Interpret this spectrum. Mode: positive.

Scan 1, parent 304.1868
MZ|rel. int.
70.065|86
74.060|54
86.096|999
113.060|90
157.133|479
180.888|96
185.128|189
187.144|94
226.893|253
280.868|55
Likely formula C13H25N3O5 ([M+H]+, ion C13H26N3O5+). Confidence 0.98. RT 1.9 min.
Ranked candidates for C13H25N3O5 [M+H]+: Ile-Ala-Thr, CCC(C)C(N)C(=O)NC(C)C(=O)NC(C(=O)O)C(C)O: 27%; not listed: 73%
Annotated peaks: 70.065 = C4H8N+; 74.060 = C3H8NO+; 86.096 = C5H12N+; 113.060 = C6H9O2+ (loss of C7H17N3O3); 157.133 = C8H17N2O+ (loss of C5H9NO4); 185.128 = C9H17N2O2+ (loss of C4H9NO3); 187.144 = C9H19N2O2+ (loss of C4H7NO3)

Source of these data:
Source: Mus musculus
Instrument: Q Exactive
Genotype: Baat knockout
Material: feces
Extract: 70% methanol
Project: BAAT knockout mouse metabolome
Accession: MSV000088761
